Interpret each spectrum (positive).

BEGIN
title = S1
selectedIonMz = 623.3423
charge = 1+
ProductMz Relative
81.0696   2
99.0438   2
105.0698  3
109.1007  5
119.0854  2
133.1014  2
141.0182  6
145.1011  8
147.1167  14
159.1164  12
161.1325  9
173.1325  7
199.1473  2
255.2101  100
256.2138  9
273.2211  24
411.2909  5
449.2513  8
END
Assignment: Likely formula C33H50O11 ([M+H]+, ion C33H51O11+). Confidence 0.95. Observed at 5.4 min.
Possible structures for C33H50O11 [M+H]+ (probability): CC1C2C(CC3C4CCC5CC(OC6OC(C(=O)O)C(O)C(O)C6O)CCC5(C)C4CCC32C)OC12CCC(C(=O)O)CO2 (in silico) 0.14 | other 0.86
Peaks: m/z 109.1007 C8H13+ | m/z 141.0182 C6H5O4+ | m/z 145.1011 C11H13+ | m/z 147.1167 C11H15+ | m/z 159.1164 C12H15+ | m/z 161.1325 C12H17+ | m/z 173.1325 C13H17+ | m/z 255.2101 C19H27+ | m/z 273.2211 C19H29O+ | m/z 449.2513 C25H37O7+

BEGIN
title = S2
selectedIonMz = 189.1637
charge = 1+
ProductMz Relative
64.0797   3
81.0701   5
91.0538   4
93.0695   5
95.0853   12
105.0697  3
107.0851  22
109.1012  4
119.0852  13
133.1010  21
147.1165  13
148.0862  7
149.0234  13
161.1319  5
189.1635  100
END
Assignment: Ion formula C14H21+; adduct and structure open. Confidence 1.00. Observed at 5.5 min.
Peaks: m/z 81.0701 C6H9+ | m/z 91.0538 C7H7+ (C7H14 lost) | m/z 93.0695 C7H9+ (C7H12 lost) | m/z 95.0853 C7H11+ (C7H10 lost) | m/z 105.0697 C8H9+ (C6H12 lost) | m/z 107.0851 C8H11+ (C6H10 lost) | m/z 109.1012 C8H13+ (C6H8 lost) | m/z 119.0852 C9H11+ (C5H10 lost) | m/z 133.1010 C10H13+ (C4H8 lost) | m/z 147.1165 C11H15+ (C3H6 lost) | m/z 161.1319 C12H17+ (C2H4 lost) | m/z 189.1635 C14H21+ (precursor)

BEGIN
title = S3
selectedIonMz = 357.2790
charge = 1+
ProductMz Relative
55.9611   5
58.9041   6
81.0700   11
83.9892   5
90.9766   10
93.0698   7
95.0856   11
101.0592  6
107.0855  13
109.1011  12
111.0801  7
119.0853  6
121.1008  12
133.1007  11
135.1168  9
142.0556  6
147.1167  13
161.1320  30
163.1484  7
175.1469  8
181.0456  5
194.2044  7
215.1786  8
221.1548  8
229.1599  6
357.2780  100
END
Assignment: Ion formula C24H37O2+; adduct and structure open. Confidence 0.99. Observed at 5.7 min.
Peaks: m/z 81.0700 C6H9+ | m/z 93.0698 C7H9+ | m/z 95.0856 C7H11+ | m/z 101.0592 C5H9O2+ | m/z 107.0855 C8H11+ | m/z 109.1011 C8H13+ | m/z 111.0801 C7H11O+ | m/z 119.0853 C9H11+ | m/z 121.1008 C9H13+ | m/z 133.1007 C10H13+ | m/z 135.1168 C10H15+ | m/z 147.1167 C11H15+ | m/z 161.1320 C12H17+ | m/z 163.1484 C12H19+ | m/z 215.1786 C16H23+ | m/z 357.2780 C24H37O2+ (precursor)

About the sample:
Source: Homo sapiens
MS platform: Q Exactive
Sampling clock time: 23:15
Material: blood plasma
Time: Visit1
Extract: methanol-water (4:1)
Clinical group: sleep deprivation
Method: C18 positive mode Q Exactive
Study: ONR Primary - Human-Plasma
Repository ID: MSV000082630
